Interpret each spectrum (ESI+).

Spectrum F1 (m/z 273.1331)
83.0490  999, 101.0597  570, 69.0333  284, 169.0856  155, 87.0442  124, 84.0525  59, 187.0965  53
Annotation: Ion C13H21O6+, likely [M+H]+ of C13H20O6; structure open. Retention time: 7.9 min.
Possible structures for C13H20O6 [M+H]+ (probability): CC1CCC(=O)OC(C)CC(=O)OC(C)CC(=O)O1 (in silico) (0.16) | CCC1CC(=O)OC(C)CC(=O)OC(C)CC(=O)O1 (0.08) | none of these (0.76)
Peaks: 69.0333 C4H5O+ | 83.0490 C5H7O+ | 87.0442 C4H7O2+ | 101.0597 C5H9O2+ | 169.0856 C9H13O3+ | 187.0965 C9H15O4+ loss of C4H6O2

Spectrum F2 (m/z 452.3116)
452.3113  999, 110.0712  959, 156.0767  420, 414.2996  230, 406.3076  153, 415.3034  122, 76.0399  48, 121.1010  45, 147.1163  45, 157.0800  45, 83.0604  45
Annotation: Ion C24H42N3O5+, likely [M+H]+ of C24H41N3O5; structure open. Retention time: 7.9 min.
Possible structures for C24H41N3O5 [M+H]+ (probability): O=C(O)CCCCCCCCCCCCCCCCC(=O)NC(Cc1cnc[nH]1)C(=O)O (in silico) (0.12) | O=C(CCCCCCCC1OC1CCCCCCCCO)NC(Cc1cnc[nH]1)C(=O)O (in silico) (0.07) | none of these (0.81)
Peaks: 76.0399 C2H6NO2+ | 83.0604 C4H7N2+ | 110.0712 C5H8N3+ | 121.1010 C9H13+ | 147.1163 C11H15+ | 156.0767 C6H10N3O2+ | 406.3076 C23H40N3O3+ loss of CH2O2 | 452.3113 precursor

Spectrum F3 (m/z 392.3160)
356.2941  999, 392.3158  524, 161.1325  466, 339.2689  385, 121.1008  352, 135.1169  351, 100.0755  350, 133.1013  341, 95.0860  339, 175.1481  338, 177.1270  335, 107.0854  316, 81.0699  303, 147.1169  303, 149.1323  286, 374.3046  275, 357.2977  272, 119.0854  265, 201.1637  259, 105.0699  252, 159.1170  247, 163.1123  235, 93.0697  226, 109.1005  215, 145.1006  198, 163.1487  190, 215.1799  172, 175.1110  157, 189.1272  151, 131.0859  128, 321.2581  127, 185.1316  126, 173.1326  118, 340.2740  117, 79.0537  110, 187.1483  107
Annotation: The ion is C24H42NO3+. Class: Steroids and steroid derivatives. Retention time: 8.0 min.
Peaks: 79.0537 C6H7+ | 81.0699 C6H9+ | 93.0697 C7H9+ | 95.0860 C7H11+ | 100.0755 C5H10NO+ | 105.0699 C8H9+ | 107.0854 C8H11+ | 109.1005 C8H13+ | 119.0854 C9H11+ | 121.1008 C9H13+ | 131.0859 C10H11+ | 133.1013 C10H13+ | 135.1169 C10H15+ | 145.1006 C11H13+ | 147.1169 C11H15+ | 149.1323 C11H17+ | 159.1170 C12H15+ | 161.1325 C12H17+ | 163.1123 C11H15O+ | 163.1487 C12H19+ | 173.1326 C13H17+ | 175.1110 C12H15O+ | 175.1481 C13H19+ | 177.1270 C12H17O+ | 185.1316 C14H17+ | 187.1483 C14H19+ | 189.1272 C13H17O+ | 201.1637 C15H21+ | 215.1799 C16H23+ | 321.2581 C24H33+ loss of H9NO3 | 339.2689 C24H35O+ loss of 2 H2O + NH3 | 356.2941 C24H38NO+ loss of 2 H2O | 374.3046 C24H40NO2+ loss of H2O | 392.3158 precursor

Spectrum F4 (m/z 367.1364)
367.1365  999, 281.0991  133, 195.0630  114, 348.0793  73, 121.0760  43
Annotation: The ion is C16H24NaO8+. Retention time: 8.2 min.
Peaks: 195.0630 C8H12NaO4+ | 281.0991 C12H18NaO6+ loss of C4H6O2 | 367.1365 precursor

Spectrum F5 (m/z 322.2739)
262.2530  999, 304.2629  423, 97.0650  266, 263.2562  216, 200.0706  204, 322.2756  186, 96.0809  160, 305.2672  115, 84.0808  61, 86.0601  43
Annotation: The ion is C20H36NO2+. Retention time: 8.2 min.
Peaks: 84.0808 C5H10N+ | 86.0601 C4H8NO+ | 96.0809 C6H10N+ | 97.0650 C6H9O+ | 262.2530 C18H32N+ loss of C2H4O2 | 304.2629 C20H34NO+ loss of H2O | 322.2756 precursor

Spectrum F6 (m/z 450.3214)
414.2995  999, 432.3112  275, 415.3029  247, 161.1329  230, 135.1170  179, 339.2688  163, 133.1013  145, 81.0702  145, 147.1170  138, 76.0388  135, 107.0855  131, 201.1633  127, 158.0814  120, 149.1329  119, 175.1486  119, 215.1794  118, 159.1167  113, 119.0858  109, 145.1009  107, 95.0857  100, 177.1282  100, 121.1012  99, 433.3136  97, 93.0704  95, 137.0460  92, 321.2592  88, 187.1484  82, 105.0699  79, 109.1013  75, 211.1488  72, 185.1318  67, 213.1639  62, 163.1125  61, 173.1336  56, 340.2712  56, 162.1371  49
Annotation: Level 2: Glycoursodeoxycholic acid | C26H43NO5 | [M+H]+ | CC(CCC(=O)NCC(=O)O)C1CCC2C3C(O)CC4CC(O)CCC4(C)C3CCC12C Alternative with the same formula: glycodeoxycholic acid (CC(CCC(=O)NCC(=O)O)C1CCC2C3CCC4CC(O)CCC4(C)C3CC(O)C12C). Retention time: 8.3 min.
Peaks: 76.0388 C2H6NO2+ | 81.0702 C6H9+ | 93.0704 C7H9+ | 95.0857 C7H11+ | 105.0699 C8H9+ | 107.0855 C8H11+ | 109.1013 C8H13+ | 119.0858 C9H11+ | 121.1012 C9H13+ | 133.1013 C10H13+ | 135.1170 C10H15+ | 145.1009 C11H13+ | 147.1170 C11H15+ | 149.1329 C11H17+ | 158.0814 C7H12NO3+ | 159.1167 C12H15+ | 161.1329 C12H17+ | 163.1125 C11H15O+ | 175.1486 C13H19+ | 177.1282 C12H17O+ | 185.1318 C14H17+ | 187.1484 C14H19+ | 201.1633 C15H21+ | 211.1488 C16H19+ | 213.1639 C16H21+ | 215.1794 C16H23+ | 339.2688 C24H35O+ | 414.2995 C26H40NO3+ loss of 2 H2O | 432.3112 C26H42NO4+ loss of H2O

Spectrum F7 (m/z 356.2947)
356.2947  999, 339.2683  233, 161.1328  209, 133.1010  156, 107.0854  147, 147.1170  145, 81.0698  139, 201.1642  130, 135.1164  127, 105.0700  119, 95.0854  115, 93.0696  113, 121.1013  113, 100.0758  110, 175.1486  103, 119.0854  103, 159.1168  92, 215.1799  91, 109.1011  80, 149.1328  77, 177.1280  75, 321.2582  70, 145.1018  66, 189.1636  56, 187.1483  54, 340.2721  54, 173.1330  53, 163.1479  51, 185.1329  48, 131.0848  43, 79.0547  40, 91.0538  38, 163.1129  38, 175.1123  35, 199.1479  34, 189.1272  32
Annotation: The ion is C24H38NO+. Class: Steroids and steroid derivatives. Retention time: 8.4 min.
Peaks: 79.0547 C6H7+ | 81.0698 C6H9+ | 91.0538 C7H7+ | 93.0696 C7H9+ | 95.0854 C7H11+ | 100.0758 C5H10NO+ | 105.0700 C8H9+ | 107.0854 C8H11+ | 109.1011 C8H13+ | 119.0854 C9H11+ | 121.1013 C9H13+ | 131.0848 C10H11+ | 133.1010 C10H13+ | 135.1164 C10H15+ | 145.1018 C11H13+ | 147.1170 C11H15+ | 149.1328 C11H17+ | 159.1168 C12H15+ | 161.1328 C12H17+ | 163.1479 C12H19+ | 173.1330 C13H17+ | 175.1123 C12H15O+ | 175.1486 C13H19+ | 177.1280 C12H17O+ | 185.1329 C14H17+ | 187.1483 C14H19+ | 189.1272 C13H17O+ | 189.1636 C14H21+ | 199.1479 C15H19+ | 201.1642 C15H21+ | 215.1799 C16H23+ | 321.2582 C24H33+ loss of H2O + NH3 | 339.2683 C24H35O+ loss of NH3 | 356.2947 precursor

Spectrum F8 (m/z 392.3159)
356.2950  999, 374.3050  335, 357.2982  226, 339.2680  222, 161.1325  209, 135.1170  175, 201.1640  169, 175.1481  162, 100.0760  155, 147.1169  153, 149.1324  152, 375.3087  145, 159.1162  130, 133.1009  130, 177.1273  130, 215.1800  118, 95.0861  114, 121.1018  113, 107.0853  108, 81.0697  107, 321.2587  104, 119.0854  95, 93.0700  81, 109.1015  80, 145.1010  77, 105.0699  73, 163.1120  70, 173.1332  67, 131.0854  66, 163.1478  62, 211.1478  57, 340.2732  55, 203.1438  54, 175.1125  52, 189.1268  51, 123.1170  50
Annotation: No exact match. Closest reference: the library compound, CC(CCC(=O)OCCN)C1CCC2C3CC(O)C4CC(O)CCC4(C)C3CCC12C ([M+H]+ 436.3421), shifted by -44.0262 (-C2H4O). 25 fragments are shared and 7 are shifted. Formula C24H41NO3, [M+H]+. The link is tentative. Retention time: 8.4 min.
Peaks: 93.0700 C7H9+ | 95.0861 C7H11+ | 100.0760 C5H10NO+ | 105.0699 C8H9+ | 107.0853 C8H11+ | 119.0854 C9H11+ | 121.1018 C9H13+ | 131.0854 C10H11+ | 133.1009 C10H13+ | 135.1170 C10H15+ | 147.1169 C11H15+ | 149.1324 C11H17+ | 159.1162 C12H15+ | 161.1325 C12H17+ | 163.1120 C11H15O+ | 163.1478 C12H19+ | 173.1332 C13H17+ | 175.1481 C13H19+ | 177.1273 C12H17O+ | 201.1640 C15H21+ | 211.1478 C16H19+ | 215.1800 C16H23+ | 321.2587 C24H33+ loss of H9NO3 | 339.2680 C24H35O+ loss of 2 H2O + NH3 | 356.2950 C24H38NO+ loss of 2 H2O | 374.3050 C24H40NO2+ loss of H2O

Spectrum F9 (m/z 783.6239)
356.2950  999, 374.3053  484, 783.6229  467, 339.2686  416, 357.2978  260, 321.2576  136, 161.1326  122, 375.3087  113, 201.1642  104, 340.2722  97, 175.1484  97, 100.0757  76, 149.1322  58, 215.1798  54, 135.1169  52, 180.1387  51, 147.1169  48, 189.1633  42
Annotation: The ion is C48H83N2O6+. Class: Steroids and steroid derivatives. Retention time: 8.4 min.
Peaks: 100.0757 C5H10NO+ | 135.1169 C10H15+ | 147.1169 C11H15+ | 149.1322 C11H17+ | 161.1326 C12H17+ | 175.1484 C13H19+ | 180.1387 C11H18NO+ | 189.1633 C14H21+ | 201.1642 C15H21+ | 215.1798 C16H23+ | 321.2576 C24H33+ | 339.2686 C24H35O+ | 356.2950 C24H38NO+ | 374.3053 C24H40NO2+ | 783.6229 precursor

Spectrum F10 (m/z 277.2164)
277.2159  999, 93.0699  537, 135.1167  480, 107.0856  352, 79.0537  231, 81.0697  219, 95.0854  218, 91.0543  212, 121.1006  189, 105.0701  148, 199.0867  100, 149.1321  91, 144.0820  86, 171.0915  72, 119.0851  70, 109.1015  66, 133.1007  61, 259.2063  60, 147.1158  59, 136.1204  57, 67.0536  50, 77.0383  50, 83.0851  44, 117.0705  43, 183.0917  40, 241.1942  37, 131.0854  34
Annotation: The ion is C18H29O2+. Class: Fatty Acyls. Retention time: 8.5 min.
Peaks: 67.0536 C5H7+ | 77.0383 C6H5+ | 79.0537 C6H7+ | 81.0697 C6H9+ | 83.0851 C6H11+ | 91.0543 C7H7+ | 93.0699 C7H9+ | 95.0854 C7H11+ | 105.0701 C8H9+ | 107.0856 C8H11+ | 109.1015 C8H13+ | 117.0705 C9H9+ | 119.0851 C9H11+ | 121.1006 C9H13+ | 131.0854 C10H11+ | 133.1007 C10H13+ | 135.1167 C10H15+ | 149.1321 C11H17+ | 241.1942 C18H25+ loss of 2 H2O | 259.2063 C18H27O+ loss of H2O | 277.2159 precursor

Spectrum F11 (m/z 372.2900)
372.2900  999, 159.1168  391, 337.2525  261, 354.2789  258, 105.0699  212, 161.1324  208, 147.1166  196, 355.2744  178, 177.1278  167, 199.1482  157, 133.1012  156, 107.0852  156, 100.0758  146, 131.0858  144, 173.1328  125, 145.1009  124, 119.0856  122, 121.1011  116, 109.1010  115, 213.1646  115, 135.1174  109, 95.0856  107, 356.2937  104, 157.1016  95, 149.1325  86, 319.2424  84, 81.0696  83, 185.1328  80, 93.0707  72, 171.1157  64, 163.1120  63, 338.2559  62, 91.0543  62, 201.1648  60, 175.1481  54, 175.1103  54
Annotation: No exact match. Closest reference: Muricholic acid, CC(CCC(=O)O)C1CCC2C3C(O)C(O)C4CC(O)CCC4(C)C3CCC12C ([M+H-2H2O]+ 373.2737), shifted by -0.9840 (+HN -O). 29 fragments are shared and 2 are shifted. That gives C24H38NO2+. Most simply O replaced by NH (such as acid to amide), position undetermined. The formula is firmer than the structure. Retention time: 8.6 min.
Peaks: 81.0696 C6H9+ | 93.0707 C7H9+ | 95.0856 C7H11+ | 100.0758 C5H10NO+ | 105.0699 C8H9+ | 107.0852 C8H11+ | 109.1010 C8H13+ | 119.0856 C9H11+ | 121.1011 C9H13+ | 131.0858 C10H11+ | 133.1012 C10H13+ | 135.1174 C10H15+ | 145.1009 C11H13+ | 147.1166 C11H15+ | 149.1325 C11H17+ | 157.1016 C12H13+ | 159.1168 C12H15+ | 161.1324 C12H17+ | 163.1120 C11H15O+ | 173.1328 C13H17+ | 175.1481 C13H19+ | 177.1278 C12H17O+ | 185.1328 C14H17+ | 199.1482 C15H19+ | 213.1646 C16H21+ | 319.2424 C24H31+ loss of 2 H2O + NH3 | 337.2525 C24H33O+ loss of H2O + NH3 | 354.2789 C24H36NO+ loss of H2O | 372.2900 precursor

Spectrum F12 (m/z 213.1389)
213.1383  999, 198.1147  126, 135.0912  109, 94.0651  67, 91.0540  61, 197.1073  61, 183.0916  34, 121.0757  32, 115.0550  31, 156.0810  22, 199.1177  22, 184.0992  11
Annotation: Ion C14H17N2+, likely [M+H]+ of C14H16N2; structure open. Class: Diazines. Retention time: 8.7 min.
Peaks: 91.0540 C7H7+ | 94.0651 C6H8N+ | 115.0550 C9H7+ loss of C5H10N2 | 121.0757 C7H9N2+ loss of C7H8 | 135.0912 C8H11N2+ loss of C6H6 | 156.0810 C11H10N+ loss of C3H7N | 183.0916 C12H11N2+ loss of C2H6 | 197.1073 C13H13N2+ loss of CH4 | 198.1147 C13H14N2+• | 213.1383 precursor

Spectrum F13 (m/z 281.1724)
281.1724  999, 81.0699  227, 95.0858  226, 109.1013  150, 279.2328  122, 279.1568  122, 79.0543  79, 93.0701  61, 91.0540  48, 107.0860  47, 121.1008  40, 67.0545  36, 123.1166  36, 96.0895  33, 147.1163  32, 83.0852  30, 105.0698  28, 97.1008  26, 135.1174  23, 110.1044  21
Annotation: Ion C14H26NaO4+, likely [M+Na]+ of C14H26O4; structure open. Retention time: 8.7 min.
Possible structures for C14H26O4 [M+Na]+ (probability): Tetradecanedioic acid, O=C(O)CCCCCCCCCCCCC(=O)O (0.39) | none of these (0.61)
Peaks: 67.0545 C5H7+ | 79.0543 C6H7+ | 81.0699 C6H9+ | 83.0852 C6H11+ | 91.0540 C7H7+ | 93.0701 C7H9+ | 95.0858 C7H11+ | 97.1008 C7H13+ | 105.0698 C8H9+ | 107.0860 C8H11+ | 109.1013 C8H13+ | 121.1008 C9H13+ | 123.1166 C9H15+ | 135.1174 C10H15+ | 147.1163 C11H15+ | 281.1724 precursor

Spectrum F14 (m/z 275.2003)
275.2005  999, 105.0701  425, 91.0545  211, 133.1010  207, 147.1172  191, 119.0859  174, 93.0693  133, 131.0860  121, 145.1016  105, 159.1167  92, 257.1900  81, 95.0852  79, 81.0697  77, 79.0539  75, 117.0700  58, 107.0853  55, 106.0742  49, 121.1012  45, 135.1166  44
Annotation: The ion is C18H27O2+. Class: Fatty Acyls. Retention time: 8.7 min.
Peaks: 79.0539 C6H7+ | 81.0697 C6H9+ | 91.0545 C7H7+ | 93.0693 C7H9+ | 95.0852 C7H11+ | 105.0701 C8H9+ | 107.0853 C8H11+ | 117.0700 C9H9+ | 119.0859 C9H11+ | 121.1012 C9H13+ | 131.0860 C10H11+ | 133.1010 C10H13+ | 135.1166 C10H15+ | 145.1016 C11H13+ | 147.1172 C11H15+ | 159.1167 C12H15+ | 257.1900 C18H25O+ loss of H2O | 275.2005 precursor

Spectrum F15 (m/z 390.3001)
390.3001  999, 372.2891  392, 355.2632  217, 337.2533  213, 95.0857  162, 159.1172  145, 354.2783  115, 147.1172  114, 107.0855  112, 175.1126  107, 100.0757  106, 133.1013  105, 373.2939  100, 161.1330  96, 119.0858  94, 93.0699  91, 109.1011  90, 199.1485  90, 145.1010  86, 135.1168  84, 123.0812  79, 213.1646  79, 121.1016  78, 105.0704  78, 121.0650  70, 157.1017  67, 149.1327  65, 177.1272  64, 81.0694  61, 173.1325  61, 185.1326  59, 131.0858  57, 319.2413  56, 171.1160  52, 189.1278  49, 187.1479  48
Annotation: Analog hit: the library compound | CC(CCC(=O)O)C1CCC2C3CC(=O)C4CC(O)CCC4(C)C3CCC12C | [M+H]+ | delta -0.9840 | +HN -O. 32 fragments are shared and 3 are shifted. Ion C24H40NO3+, neutral C24H39NO3. The scaffold is a hypothesis. Retention time: 8.7 min.
Peaks: 81.0694 C6H9+ | 93.0699 C7H9+ | 95.0857 C7H11+ | 100.0757 C5H10NO+ | 105.0704 C8H9+ | 107.0855 C8H11+ | 109.1011 C8H13+ | 119.0858 C9H11+ | 121.1016 C9H13+ | 123.0812 C8H11O+ | 133.1013 C10H13+ | 135.1168 C10H15+ | 145.1010 C11H13+ | 147.1172 C11H15+ | 149.1327 C11H17+ | 157.1017 C12H13+ | 159.1172 C12H15+ | 161.1330 C12H17+ | 171.1160 C13H15+ | 173.1325 C13H17+ | 175.1126 C12H15O+ | 177.1272 C12H17O+ | 185.1326 C14H17+ | 187.1479 C14H19+ | 189.1278 C13H17O+ | 199.1485 C15H19+ | 213.1646 C16H21+ | 337.2533 C24H33O+ loss of 2 H2O + NH3 | 354.2783 C24H36NO+ loss of 2 H2O | 355.2632 C24H35O2+ loss of H2O + NH3 | 372.2891 C24H38NO2+ loss of H2O | 390.3001 precursor

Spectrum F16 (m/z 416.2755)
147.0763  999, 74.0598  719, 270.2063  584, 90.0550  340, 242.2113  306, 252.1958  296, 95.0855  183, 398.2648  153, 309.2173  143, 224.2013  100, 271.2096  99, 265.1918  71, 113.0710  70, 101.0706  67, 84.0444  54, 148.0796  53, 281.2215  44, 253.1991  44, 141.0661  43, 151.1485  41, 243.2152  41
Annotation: Ion C20H38N3O6+, likely [M+H]+ of C20H37N3O6; structure open. Retention time: 9.0 min.
Peaks: 74.0598 C3H8NO+ | 84.0444 C4H6NO+ | 90.0550 C3H8NO2+ | 95.0855 C7H11+ | 101.0706 C4H9N2O+ | 113.0710 C5H9N2O+ | 141.0661 C6H9N2O2+ | 147.0763 C5H11N2O3+ | 151.1485 C11H19+ | 224.2013 C14H26NO+ | 242.2113 C14H28NO2+ | 252.1958 C15H26NO2+ | 265.1918 C15H25N2O2+ | 270.2063 C15H28NO3+ | 281.2215 C16H29N2O2+ | 309.2173 C17H29N2O3+ | 398.2648 C20H36N3O5+ loss of H2O

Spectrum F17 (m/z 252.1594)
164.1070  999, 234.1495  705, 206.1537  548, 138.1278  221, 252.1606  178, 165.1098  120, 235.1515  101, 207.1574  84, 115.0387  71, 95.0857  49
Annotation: Ion C14H22NO3+, likely [M+H]+ of C14H21NO3; structure open. Retention time: 9.0 min.
Peaks: 95.0857 C7H11+ | 115.0387 C5H7O3+ | 138.1278 C9H16N+ | 164.1070 C10H14NO+ loss of C4H8O2 | 206.1537 C13H20NO+ loss of CH2O2 | 234.1495 C14H20NO2+ loss of H2O | 252.1606 precursor

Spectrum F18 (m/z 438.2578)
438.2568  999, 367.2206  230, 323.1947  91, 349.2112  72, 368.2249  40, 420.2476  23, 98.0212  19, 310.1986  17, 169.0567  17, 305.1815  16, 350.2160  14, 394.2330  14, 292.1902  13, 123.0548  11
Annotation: Ion C20H37N3NaO6+, likely [M+Na]+ of C20H37N3O6; structure open. Retention time: 9.0 min.
Peaks: 98.0212 C2H5NNaO2+ | 123.0548 C6H7N2O+ | 292.1902 C17H26NO3+ | 310.1986 C15H29NNaO4+ | 323.1947 C15H28N2NaO4+ | 349.2112 C19H29N2O4+ loss of CH8NNaO2 | 367.2206 C17H32N2NaO5+ loss of C3H5NO | 420.2476 C20H35N3NaO5+ loss of H2O | 438.2568 precursor

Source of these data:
Sample origin: Burkholderia cenocepacia
Instrument: impact II
Preparation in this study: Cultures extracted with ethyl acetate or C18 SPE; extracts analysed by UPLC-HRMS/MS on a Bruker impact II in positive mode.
Run details: strain: K56-2; method: positive mode, impact II; genotype: wild type; medium: synthetic CF sputum medium (SCFM2)
Study: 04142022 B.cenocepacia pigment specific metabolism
